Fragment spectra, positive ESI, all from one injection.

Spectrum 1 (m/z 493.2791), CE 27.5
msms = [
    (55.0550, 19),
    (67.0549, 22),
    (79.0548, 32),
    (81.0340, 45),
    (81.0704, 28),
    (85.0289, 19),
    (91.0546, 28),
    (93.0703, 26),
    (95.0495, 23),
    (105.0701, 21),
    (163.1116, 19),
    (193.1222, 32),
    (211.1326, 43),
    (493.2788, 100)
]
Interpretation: Tentative composition C27H41O8+. Estimated probability 0.81.
Annotated peaks: 493.2788 C27H41O8+ (precursor) | 211.1326 C12H19O3+ | 193.1222 C12H17O2+ | 163.1116 C11H15O+ | 105.0701 C8H9+ | 95.0495 C6H7O+ | 93.0703 C7H9+ | 91.0546 C7H7+ | 85.0289 C4H5O2+ | 81.0704 C6H9+ | 81.0340 C5H5O+ | 79.0548 C6H7+ | 67.0549 C5H7+ | 55.0550 C4H7+

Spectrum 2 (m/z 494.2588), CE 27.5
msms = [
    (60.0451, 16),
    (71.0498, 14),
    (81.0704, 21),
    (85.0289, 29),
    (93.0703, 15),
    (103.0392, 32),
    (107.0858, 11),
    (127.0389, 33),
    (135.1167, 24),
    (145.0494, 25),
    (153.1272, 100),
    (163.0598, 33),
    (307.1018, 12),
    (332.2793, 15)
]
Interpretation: C22H40NO11+; most likely C22H36O11 as [M+NH4]+. No structure assigned. Estimated probability 0.97.
Annotated peaks: 332.2793 C18H38NO4+ | 307.1018 C12H19O9+ | 163.0598 C6H11O5+ | 153.1272 C10H17O+ | 145.0494 C6H9O4+ | 135.1167 C10H15+ | 127.0389 C6H7O3+ | 107.0858 C8H11+ | 103.0392 C4H7O3+ | 93.0703 C7H9+ | 85.0289 C4H5O2+ | 81.0704 C6H9+ | 71.0498 C4H7O+

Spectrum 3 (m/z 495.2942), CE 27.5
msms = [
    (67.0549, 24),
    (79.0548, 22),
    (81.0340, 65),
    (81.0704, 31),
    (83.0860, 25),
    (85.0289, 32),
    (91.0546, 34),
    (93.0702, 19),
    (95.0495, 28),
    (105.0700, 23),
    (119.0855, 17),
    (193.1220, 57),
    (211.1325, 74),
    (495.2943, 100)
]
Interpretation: Tentative composition C27H43O8+. Estimated probability 0.83.
Annotated peaks: 495.2943 C27H43O8+ (precursor) | 211.1325 C12H19O3+ | 193.1220 C12H17O2+ | 119.0855 C9H11+ | 105.0700 C8H9+ | 95.0495 C6H7O+ | 93.0702 C7H9+ | 91.0546 C7H7+ | 85.0289 C4H5O2+ | 83.0860 C6H11+ | 81.0704 C6H9+ | 81.0340 C5H5O+ | 79.0548 C6H7+ | 67.0549 C5H7+

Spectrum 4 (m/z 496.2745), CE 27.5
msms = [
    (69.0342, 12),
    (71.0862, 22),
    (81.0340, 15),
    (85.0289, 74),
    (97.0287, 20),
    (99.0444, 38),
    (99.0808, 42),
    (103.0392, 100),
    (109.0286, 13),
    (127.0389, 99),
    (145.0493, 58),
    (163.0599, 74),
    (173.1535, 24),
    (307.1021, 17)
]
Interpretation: C22H42NO11+; most likely C22H38O11 as [M+NH4]+. No structure assigned. Estimated probability 0.96.
Annotated peaks: 307.1021 C12H19O9+ | 173.1535 C10H21O2+ | 163.0599 C6H11O5+ | 145.0493 C6H9O4+ | 127.0389 C6H7O3+ | 109.0286 C6H5O2+ | 103.0392 C4H7O3+ | 99.0808 C6H11O+ | 99.0444 C5H7O2+ | 97.0287 C5H5O2+ | 85.0289 C4H5O2+ | 81.0340 C5H5O+ | 71.0862 C5H11+ | 69.0342 C4H5O+

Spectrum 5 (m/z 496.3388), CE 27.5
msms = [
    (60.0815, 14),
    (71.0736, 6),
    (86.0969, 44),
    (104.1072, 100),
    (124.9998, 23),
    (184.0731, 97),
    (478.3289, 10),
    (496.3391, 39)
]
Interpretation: Level 3: LPC 16:0 | C24H50NO7P | [M+H]+.
Annotated peaks: 496.3391 C24H51NO7P+ (precursor) | 478.3289 C24H49NO6P+ loss of H2O | 184.0731 C5H15NO4P+ | 124.9998 C2H6O4P+ | 104.1072 C5H14NO+ | 86.0969 C5H12N+ | 60.0815 C3H10N+

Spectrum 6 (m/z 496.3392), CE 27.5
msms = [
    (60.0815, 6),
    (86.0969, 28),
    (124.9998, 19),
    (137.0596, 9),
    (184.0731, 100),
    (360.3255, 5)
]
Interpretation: [M+H]+ of LPC 16:0, C24H50NO7P (rule-based lipid annotation).
Annotated peaks: 184.0731 C5H15NO4P+ | 137.0596 C8H9O2+ | 124.9998 C2H6O4P+ | 86.0969 C5H12N+ | 60.0815 C3H10N+

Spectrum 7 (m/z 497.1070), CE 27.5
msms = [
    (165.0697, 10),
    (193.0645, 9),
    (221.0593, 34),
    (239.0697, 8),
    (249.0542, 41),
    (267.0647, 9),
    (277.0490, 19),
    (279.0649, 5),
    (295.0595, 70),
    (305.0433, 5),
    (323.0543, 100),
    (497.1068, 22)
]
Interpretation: Ion formula C25H21O11+; adduct and structure open. Estimated probability 0.97.
Annotated peaks: 497.1068 C25H21O11+ (precursor) | 323.0543 C18H11O6+ | 295.0595 C17H11O5+ | 279.0649 C17H11O4+ | 277.0490 C17H9O4+ | 267.0647 C16H11O4+ | 249.0542 C16H9O3+ | 239.0697 C15H11O3+ | 221.0593 C15H9O2+ | 193.0645 C14H9O+ | 165.0697 C13H9+

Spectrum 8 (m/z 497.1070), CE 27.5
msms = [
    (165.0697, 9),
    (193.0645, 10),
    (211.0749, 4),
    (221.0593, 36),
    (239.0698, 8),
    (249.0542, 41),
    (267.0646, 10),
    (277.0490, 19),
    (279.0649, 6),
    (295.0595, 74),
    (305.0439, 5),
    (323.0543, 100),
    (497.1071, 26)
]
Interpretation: Ion formula C25H21O11+; adduct and structure open. Estimated probability 0.97.
Annotated peaks: 497.1071 C25H21O11+ (precursor) | 323.0543 C18H11O6+ | 295.0595 C17H11O5+ | 279.0649 C17H11O4+ | 277.0490 C17H9O4+ | 267.0646 C16H11O4+ | 249.0542 C16H9O3+ | 239.0698 C15H11O3+ | 221.0593 C15H9O2+ | 211.0749 C14H11O2+ | 193.0645 C14H9O+ | 165.0697 C13H9+

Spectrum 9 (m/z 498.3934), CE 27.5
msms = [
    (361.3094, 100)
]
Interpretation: Formula only (level 4): ion C32H52NO3+; adduct uncertain.
Annotated peaks: 361.3094 C24H41O2+

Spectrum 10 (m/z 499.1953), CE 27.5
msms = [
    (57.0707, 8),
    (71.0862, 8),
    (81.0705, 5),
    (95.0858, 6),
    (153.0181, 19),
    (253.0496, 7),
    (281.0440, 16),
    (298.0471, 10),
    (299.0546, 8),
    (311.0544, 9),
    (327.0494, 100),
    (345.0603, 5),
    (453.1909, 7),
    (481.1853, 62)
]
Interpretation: Ion formula C27H31O9+; adduct and structure open. Estimated probability 1.00.
Annotated peaks: 481.1853 C27H29O8+ loss of H2O | 453.1909 C26H29O7+ loss of CH2O2 | 345.0603 C17H13O8+ | 327.0494 C17H11O7+ | 311.0544 C17H11O6+ | 299.0546 C16H11O6+ | 298.0471 C16H10O6+• | 281.0440 C16H9O5+ | 253.0496 C15H9O4+ | 153.0181 C7H5O4+ | 95.0858 C7H11+ | 81.0705 C6H9+ | 71.0862 C5H11+ | 57.0707 C4H9+

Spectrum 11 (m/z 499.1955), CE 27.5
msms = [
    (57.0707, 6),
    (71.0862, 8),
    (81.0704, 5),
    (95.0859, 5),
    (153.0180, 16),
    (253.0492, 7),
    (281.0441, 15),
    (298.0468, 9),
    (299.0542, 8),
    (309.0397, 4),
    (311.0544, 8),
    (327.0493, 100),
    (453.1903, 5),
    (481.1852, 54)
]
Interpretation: Ion formula C27H31O9+; adduct and structure open. Estimated probability 1.00.
Annotated peaks: 481.1852 C27H29O8+ loss of H2O | 453.1903 C26H29O7+ loss of CH2O2 | 327.0493 C17H11O7+ | 311.0544 C17H11O6+ | 309.0397 C17H9O6+ | 299.0542 C16H11O6+ | 281.0441 C16H9O5+ | 253.0492 C15H9O4+ | 153.0180 C7H5O4+ | 95.0859 C7H11+ | 81.0704 C6H9+ | 71.0862 C5H11+ | 57.0707 C4H9+

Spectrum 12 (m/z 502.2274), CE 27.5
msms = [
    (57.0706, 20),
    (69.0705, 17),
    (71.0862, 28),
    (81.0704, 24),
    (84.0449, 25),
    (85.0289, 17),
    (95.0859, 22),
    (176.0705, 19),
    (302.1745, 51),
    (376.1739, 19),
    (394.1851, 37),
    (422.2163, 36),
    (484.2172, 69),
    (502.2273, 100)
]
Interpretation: Ion formula C23H36NO11+; adduct and structure open. Estimated probability 0.95.
Annotated peaks: 502.2273 C23H36NO11+ (precursor) | 484.2172 C23H34NO10+ loss of H2O | 422.2163 C22H32NO7+ loss of CH4O4 | 394.1851 C20H28NO7+ | 376.1739 C17H28O9+• | 302.1745 C18H24NO3+ | 176.0705 C10H10NO2+ | 95.0859 C7H11+ | 85.0289 C4H5O2+ | 84.0449 C4H6NO+ | 81.0704 C6H9+ | 71.0862 C5H11+ | 69.0705 C5H9+ | 57.0706 C4H9+

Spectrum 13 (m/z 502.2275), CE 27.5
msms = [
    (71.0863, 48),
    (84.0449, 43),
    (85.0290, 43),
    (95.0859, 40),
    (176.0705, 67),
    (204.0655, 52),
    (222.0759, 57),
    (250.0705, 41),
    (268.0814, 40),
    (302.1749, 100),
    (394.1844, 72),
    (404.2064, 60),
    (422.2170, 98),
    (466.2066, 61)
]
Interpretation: Ion formula C23H36NO11+; adduct and structure open. Estimated probability 0.95.
Annotated peaks: 466.2066 C23H32NO9+ loss of 2 H2O | 422.2170 C22H32NO7+ loss of CH4O4 | 404.2064 C22H30NO6+ loss of CH6O5 | 302.1749 C18H24NO3+ | 268.0814 C12H14NO6+ | 250.0705 C12H12NO5+ | 222.0759 C11H12NO4+ | 204.0655 C11H10NO3+ | 176.0705 C10H10NO2+ | 95.0859 C7H11+ | 85.0290 C4H5O2+ | 84.0449 C4H6NO+ | 71.0863 C5H11+

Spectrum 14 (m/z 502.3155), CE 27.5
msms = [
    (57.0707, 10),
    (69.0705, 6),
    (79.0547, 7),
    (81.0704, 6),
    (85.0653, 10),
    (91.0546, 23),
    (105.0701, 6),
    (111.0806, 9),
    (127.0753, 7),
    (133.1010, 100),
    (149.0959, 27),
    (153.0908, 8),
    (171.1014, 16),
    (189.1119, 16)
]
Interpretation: [M+NH4]+ of C29H40O6; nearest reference CCCc1ccc(C2OC(C(O)CO)C3OC(c4ccc(CCC)cc4)OC(CCC)C3O2)cc1, or a close isomer.
Annotated peaks: 189.1119 C9H17O4+ | 171.1014 C9H15O3+ | 153.0908 C9H13O2+ | 149.0959 C10H13O+ | 133.1010 C10H13+ | 105.0701 C8H9+ | 91.0546 C7H7+ | 85.0653 C5H9O+ | 79.0547 C6H7+

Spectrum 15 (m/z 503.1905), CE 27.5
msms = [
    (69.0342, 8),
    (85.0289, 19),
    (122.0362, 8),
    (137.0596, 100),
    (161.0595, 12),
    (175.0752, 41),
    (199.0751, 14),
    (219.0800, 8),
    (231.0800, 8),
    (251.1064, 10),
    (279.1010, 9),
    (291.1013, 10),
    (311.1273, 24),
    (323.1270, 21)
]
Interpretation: Ion formula C26H31O10+; adduct and structure open. Estimated probability 1.00.
Annotated peaks: 323.1270 C20H19O4+ | 311.1273 C19H19O4+ | 291.1013 C19H15O3+ | 279.1010 C18H15O3+ | 251.1064 C17H15O2+ | 231.0800 C17H11O+ | 219.0800 C16H11O+ | 199.0751 C13H11O2+ | 175.0752 C11H11O2+ | 161.0595 C10H9O2+ | 137.0596 C8H9O2+ | 85.0289 C4H5O2+ | 69.0342 C4H5O+

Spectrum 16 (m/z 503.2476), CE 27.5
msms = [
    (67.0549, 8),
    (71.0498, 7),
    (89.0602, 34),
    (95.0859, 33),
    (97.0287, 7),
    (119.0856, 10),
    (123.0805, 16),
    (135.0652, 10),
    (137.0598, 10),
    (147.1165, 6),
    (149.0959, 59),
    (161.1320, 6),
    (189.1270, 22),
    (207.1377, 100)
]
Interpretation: Ion formula C24H39O11+; adduct and structure open. Estimated probability 0.99.
Annotated peaks: 207.1377 C13H19O2+ | 189.1270 C13H17O+ | 161.1320 C12H17+ | 149.0959 C10H13O+ | 147.1165 C11H15+ | 137.0598 C8H9O2+ | 135.0652 C5H11O4+ | 123.0805 C8H11O+ | 119.0856 C9H11+ | 97.0287 C5H5O2+ | 95.0859 C7H11+ | 89.0602 C4H9O2+ | 71.0498 C4H7O+ | 67.0549 C5H7+

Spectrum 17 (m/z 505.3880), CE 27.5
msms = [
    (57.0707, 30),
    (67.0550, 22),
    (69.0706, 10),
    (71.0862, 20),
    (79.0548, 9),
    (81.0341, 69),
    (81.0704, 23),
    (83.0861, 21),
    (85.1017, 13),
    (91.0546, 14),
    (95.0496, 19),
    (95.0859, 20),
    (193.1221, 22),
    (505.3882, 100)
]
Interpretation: Ion formula C31H53O5+; adduct and structure open. Estimated probability 0.97.
Annotated peaks: 505.3882 C31H53O5+ (precursor) | 193.1221 C12H17O2+ | 95.0859 C7H11+ | 95.0496 C6H7O+ | 91.0546 C7H7+ | 85.1017 C6H13+ | 83.0861 C6H11+ | 81.0704 C6H9+ | 81.0341 C5H5O+ | 79.0548 C6H7+ | 71.0862 C5H11+ | 69.0706 C5H9+ | 67.0550 C5H7+ | 57.0707 C4H9+

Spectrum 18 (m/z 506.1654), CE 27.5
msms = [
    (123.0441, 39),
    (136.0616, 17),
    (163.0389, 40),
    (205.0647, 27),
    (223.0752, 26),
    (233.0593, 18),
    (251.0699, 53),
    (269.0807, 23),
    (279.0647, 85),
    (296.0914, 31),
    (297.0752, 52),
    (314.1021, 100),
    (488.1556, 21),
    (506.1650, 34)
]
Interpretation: Tentative composition C24H28NO11+. Estimated probability 0.78.
Annotated peaks: 506.1650 C24H28NO11+ (precursor) | 488.1556 C24H26NO10+ loss of H2O | 314.1021 C17H16NO5+ | 297.0752 C17H13O5+ | 296.0914 C17H14NO4+ | 279.0647 C17H11O4+ | 269.0807 C16H13O4+ | 251.0699 C16H11O3+ | 233.0593 C16H9O2+ | 223.0752 C15H11O2+ | 205.0647 C15H9O+ | 163.0389 C9H7O3+ | 136.0616 C4H10NO4+ | 123.0441 C7H7O2+

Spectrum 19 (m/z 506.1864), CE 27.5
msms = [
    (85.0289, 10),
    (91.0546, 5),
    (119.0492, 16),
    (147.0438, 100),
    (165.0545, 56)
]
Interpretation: C21H32NO13+; most likely C21H28O13 as [M+NH4]+. No structure assigned. Estimated probability 1.00.
Annotated peaks: 165.0545 C9H9O3+ | 147.0438 C9H7O2+ | 119.0492 C8H7O+ | 91.0546 C7H7+ | 85.0289 C4H5O2+
Candidates for C21H28O13 [M+NH4]+, with the chance of each: O=C(C=Cc1ccc(OC2OC(CO)C(O)C(O)C2O)cc1)OC1OC(CO)C(O)C(O)C1O (in silico) (20%) | other (80%)

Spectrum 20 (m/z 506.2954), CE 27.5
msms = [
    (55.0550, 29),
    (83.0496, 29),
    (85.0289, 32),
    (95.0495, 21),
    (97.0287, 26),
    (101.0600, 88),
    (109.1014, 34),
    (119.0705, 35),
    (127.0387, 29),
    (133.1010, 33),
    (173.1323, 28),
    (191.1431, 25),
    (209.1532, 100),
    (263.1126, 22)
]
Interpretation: C24H44NO10+; most likely C24H40O10 as [M+NH4]+. No structure assigned. Estimated probability 0.98.
Annotated peaks: 263.1126 C11H19O7+ | 209.1532 C13H21O2+ | 191.1431 C13H19O+ | 173.1323 C13H17+ | 133.1010 C10H13+ | 127.0387 C6H7O3+ | 119.0705 C5H11O3+ | 109.1014 C8H13+ | 101.0600 C5H9O2+ | 97.0287 C5H5O2+ | 95.0495 C6H7O+ | 85.0289 C4H5O2+ | 83.0496 C5H7O+ | 55.0550 C4H7+

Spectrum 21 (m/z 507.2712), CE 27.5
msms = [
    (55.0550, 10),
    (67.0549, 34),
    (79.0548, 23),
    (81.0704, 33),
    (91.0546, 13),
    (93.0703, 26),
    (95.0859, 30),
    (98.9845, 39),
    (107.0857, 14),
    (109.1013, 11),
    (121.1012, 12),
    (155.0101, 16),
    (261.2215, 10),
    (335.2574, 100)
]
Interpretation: [M+H]+ of LPG 18:3, C24H43O9P. Estimated probability 0.90.
Annotated peaks: 335.2574 C21H35O3+ | 261.2215 C18H29O+ | 155.0101 C3H8O5P+ | 121.1012 C9H13+ | 109.1013 C8H13+ | 107.0857 C8H11+ | 98.9845 H4O4P+ | 95.0859 C7H11+ | 93.0703 C7H9+ | 91.0546 C7H7+ | 81.0704 C6H9+ | 79.0548 C6H7+ | 67.0549 C5H7+ | 55.0550 C4H7+

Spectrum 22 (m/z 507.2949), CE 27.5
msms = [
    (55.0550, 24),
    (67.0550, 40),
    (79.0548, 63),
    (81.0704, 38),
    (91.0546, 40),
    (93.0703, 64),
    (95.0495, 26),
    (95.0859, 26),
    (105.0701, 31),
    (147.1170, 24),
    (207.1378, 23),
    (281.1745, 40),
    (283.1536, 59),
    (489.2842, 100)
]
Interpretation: Tentative composition C28H43O8+. Estimated probability 0.81.
Annotated peaks: 489.2842 C28H41O7+ loss of H2O | 283.1536 C15H23O5+ | 281.1745 C16H25O4+ | 207.1378 C13H19O2+ | 147.1170 C11H15+ | 105.0701 C8H9+ | 95.0859 C7H11+ | 95.0495 C6H7O+ | 93.0703 C7H9+ | 91.0546 C7H7+ | 81.0704 C6H9+ | 79.0548 C6H7+ | 67.0550 C5H7+ | 55.0550 C4H7+

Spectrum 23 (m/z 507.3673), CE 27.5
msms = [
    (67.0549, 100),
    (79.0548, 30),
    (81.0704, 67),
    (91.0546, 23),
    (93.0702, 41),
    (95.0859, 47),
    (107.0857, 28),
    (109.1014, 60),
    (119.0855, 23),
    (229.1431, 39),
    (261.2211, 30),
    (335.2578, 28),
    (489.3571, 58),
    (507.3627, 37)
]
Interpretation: Ion formula C30H51O6+; adduct and structure open. Estimated probability 0.99.
Annotated peaks: 507.3627 C30H51O6+ (precursor) | 489.3571 C30H49O5+ loss of H2O | 335.2578 C21H35O3+ | 261.2211 C18H29O+ | 229.1431 C12H21O4+ | 119.0855 C9H11+ | 109.1014 C8H13+ | 107.0857 C8H11+ | 95.0859 C7H11+ | 93.0702 C7H9+ | 91.0546 C7H7+ | 81.0704 C6H9+ | 79.0548 C6H7+ | 67.0549 C5H7+

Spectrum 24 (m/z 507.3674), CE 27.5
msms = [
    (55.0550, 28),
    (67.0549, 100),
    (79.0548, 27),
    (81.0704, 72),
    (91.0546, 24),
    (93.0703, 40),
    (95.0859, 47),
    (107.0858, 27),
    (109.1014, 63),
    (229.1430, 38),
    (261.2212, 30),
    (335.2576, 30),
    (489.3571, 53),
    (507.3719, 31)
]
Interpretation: Ion formula C30H51O6+; adduct and structure open. Estimated probability 0.99.
Annotated peaks: 507.3719 C30H51O6+ (precursor) | 489.3571 C30H49O5+ loss of H2O | 335.2576 C21H35O3+ | 261.2212 C18H29O+ | 229.1430 C12H21O4+ | 109.1014 C8H13+ | 107.0858 C8H11+ | 95.0859 C7H11+ | 93.0703 C7H9+ | 91.0546 C7H7+ | 81.0704 C6H9+ | 79.0548 C6H7+ | 67.0549 C5H7+ | 55.0550 C4H7+

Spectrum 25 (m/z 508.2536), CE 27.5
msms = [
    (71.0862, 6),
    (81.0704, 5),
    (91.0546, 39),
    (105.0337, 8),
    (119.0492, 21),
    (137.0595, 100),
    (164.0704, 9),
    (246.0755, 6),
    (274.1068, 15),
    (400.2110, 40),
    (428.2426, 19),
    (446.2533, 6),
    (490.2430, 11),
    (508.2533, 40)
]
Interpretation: Ion formula C26H38NO9+; adduct and structure open. Estimated probability 0.98.
Annotated peaks: 508.2533 C26H38NO9+ (precursor) | 490.2430 C26H36NO8+ loss of H2O | 446.2533 C25H36NO6+ loss of CH2O3 | 428.2426 C25H34NO5+ loss of CH4O4 | 400.2110 C23H30NO5+ | 274.1068 C15H16NO4+ | 246.0755 C13H12NO4+ | 164.0704 C9H10NO2+ | 137.0595 C8H9O2+ | 119.0492 C8H7O+ | 105.0337 C7H5O+ | 91.0546 C7H7+ | 81.0704 C6H9+ | 71.0862 C5H11+

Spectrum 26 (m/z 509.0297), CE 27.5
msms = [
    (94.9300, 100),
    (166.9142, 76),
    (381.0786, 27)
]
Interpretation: No confident match or formula.

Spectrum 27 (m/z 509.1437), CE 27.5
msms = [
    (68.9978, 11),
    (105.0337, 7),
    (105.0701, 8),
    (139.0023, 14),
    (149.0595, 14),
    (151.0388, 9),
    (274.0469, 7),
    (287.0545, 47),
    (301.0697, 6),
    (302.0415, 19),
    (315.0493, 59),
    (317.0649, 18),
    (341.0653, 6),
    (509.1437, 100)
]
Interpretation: C27H25O10+; most likely C27H24O10 as [M+H]+. No structure assigned. Estimated probability 0.96.
Annotated peaks: 509.1437 C27H25O10+ (precursor) | 341.0653 C18H13O7+ | 317.0649 C16H13O7+ | 315.0493 C16H11O7+ | 302.0415 C15H10O7+• | 287.0545 C15H11O6+ | 274.0469 C14H10O6+• | 151.0388 C8H7O3+ | 149.0595 C9H9O2+ | 105.0701 C8H9+ | 105.0337 C7H5O+ | 68.9978 C3HO2+

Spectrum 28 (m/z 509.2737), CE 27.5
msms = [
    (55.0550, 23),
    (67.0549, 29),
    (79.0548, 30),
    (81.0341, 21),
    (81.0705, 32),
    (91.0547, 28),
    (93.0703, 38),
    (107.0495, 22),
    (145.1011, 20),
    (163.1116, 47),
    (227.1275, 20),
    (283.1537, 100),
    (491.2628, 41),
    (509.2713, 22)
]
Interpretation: Tentative composition C27H41O9+. Estimated probability 0.77.
Annotated peaks: 509.2713 C27H41O9+ (precursor) | 491.2628 C27H39O8+ loss of H2O | 283.1537 C15H23O5+ | 227.1275 C12H19O4+ | 163.1116 C11H15O+ | 145.1011 C11H13+ | 107.0495 C7H7O+ | 93.0703 C7H9+ | 91.0547 C7H7+ | 81.0705 C6H9+ | 81.0341 C5H5O+ | 79.0548 C6H7+ | 67.0549 C5H7+ | 55.0550 C4H7+

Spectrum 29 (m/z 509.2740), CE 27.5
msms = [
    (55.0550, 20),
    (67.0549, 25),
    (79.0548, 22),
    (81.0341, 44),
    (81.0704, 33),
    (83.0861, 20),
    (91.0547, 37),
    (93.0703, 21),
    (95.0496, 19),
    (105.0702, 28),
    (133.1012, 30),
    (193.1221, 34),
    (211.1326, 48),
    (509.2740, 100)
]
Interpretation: Tentative composition C27H41O9+. Estimated probability 0.79.
Annotated peaks: 509.2740 C27H41O9+ (precursor) | 211.1326 C12H19O3+ | 193.1221 C12H17O2+ | 133.1012 C10H13+ | 105.0702 C8H9+ | 95.0496 C6H7O+ | 93.0703 C7H9+ | 91.0547 C7H7+ | 83.0861 C6H11+ | 81.0704 C6H9+ | 81.0341 C5H5O+ | 79.0548 C6H7+ | 67.0549 C5H7+ | 55.0550 C4H7+

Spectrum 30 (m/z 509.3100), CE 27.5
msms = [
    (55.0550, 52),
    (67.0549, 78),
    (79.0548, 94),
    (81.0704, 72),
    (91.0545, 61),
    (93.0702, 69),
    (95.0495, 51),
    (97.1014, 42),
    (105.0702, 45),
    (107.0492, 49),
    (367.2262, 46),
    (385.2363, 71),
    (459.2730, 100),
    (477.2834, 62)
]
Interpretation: Tentative composition C28H45O8+. Estimated probability 0.78.
Annotated peaks: 477.2834 C27H41O7+ loss of CH4O | 459.2730 C27H39O6+ loss of CH6O2 | 107.0492 C7H7O+ | 105.0702 C8H9+ | 97.1014 C7H13+ | 95.0495 C6H7O+ | 93.0702 C7H9+ | 91.0545 C7H7+ | 81.0704 C6H9+ | 79.0548 C6H7+ | 67.0549 C5H7+ | 55.0550 C4H7+

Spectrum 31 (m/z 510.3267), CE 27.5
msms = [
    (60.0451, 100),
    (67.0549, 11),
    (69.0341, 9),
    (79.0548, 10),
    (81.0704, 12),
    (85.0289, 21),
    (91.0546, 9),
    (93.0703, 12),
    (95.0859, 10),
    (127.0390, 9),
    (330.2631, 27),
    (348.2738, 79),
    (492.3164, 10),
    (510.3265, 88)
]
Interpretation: C24H48NO10+; most likely C24H47NO10 as [M+H]+. No structure assigned. Estimated probability 0.99.
Annotated peaks: 510.3265 C24H48NO10+ (precursor) | 492.3164 C24H46NO9+ loss of H2O | 348.2738 C18H38NO5+ | 330.2631 C18H36NO4+ | 127.0390 C6H7O3+ | 95.0859 C7H11+ | 93.0703 C7H9+ | 91.0546 C7H7+ | 85.0289 C4H5O2+ | 81.0704 C6H9+ | 79.0548 C6H7+ | 69.0341 C4H5O+ | 67.0549 C5H7+ | 60.0451 C2H6NO+

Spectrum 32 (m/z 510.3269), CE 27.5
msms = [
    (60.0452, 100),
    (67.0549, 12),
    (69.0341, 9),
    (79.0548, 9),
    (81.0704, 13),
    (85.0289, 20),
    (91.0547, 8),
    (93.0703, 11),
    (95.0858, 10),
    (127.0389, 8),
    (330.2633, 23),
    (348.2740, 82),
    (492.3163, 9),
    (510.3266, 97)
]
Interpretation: C24H48NO10+; most likely C24H47NO10 as [M+H]+. No structure assigned. Class: Fatty Acyls. Estimated probability 0.99.
Annotated peaks: 510.3266 C24H48NO10+ (precursor) | 492.3163 C24H46NO9+ loss of H2O | 348.2740 C18H38NO5+ | 330.2633 C18H36NO4+ | 127.0389 C6H7O3+ | 95.0858 C7H11+ | 93.0703 C7H9+ | 91.0547 C7H7+ | 85.0289 C4H5O2+ | 81.0704 C6H9+ | 79.0548 C6H7+ | 69.0341 C4H5O+ | 67.0549 C5H7+ | 60.0452 C2H6NO+

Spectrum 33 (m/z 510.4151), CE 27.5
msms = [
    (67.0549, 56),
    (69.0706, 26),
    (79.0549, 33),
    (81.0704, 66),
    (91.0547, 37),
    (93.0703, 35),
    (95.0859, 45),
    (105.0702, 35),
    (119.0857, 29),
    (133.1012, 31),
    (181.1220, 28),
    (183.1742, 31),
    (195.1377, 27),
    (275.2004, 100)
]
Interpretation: Precursor ion composition C30H56NO5+; no structure assigned.
Annotated peaks: 275.2004 C18H27O2+ | 195.1377 C12H19O2+ | 183.1742 C12H23O+ | 181.1220 C11H17O2+ | 133.1012 C10H13+ | 119.0857 C9H11+ | 105.0702 C8H9+ | 95.0859 C7H11+ | 93.0703 C7H9+ | 91.0547 C7H7+ | 81.0704 C6H9+ | 79.0549 C6H7+ | 69.0706 C5H9+ | 67.0549 C5H7+

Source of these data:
Source given for the study: Houttuynia cordata
MS platform: Q Exactive
Dataset: Reference metabolome of Houttuynia cordata, several tissues, redundant spectra removed
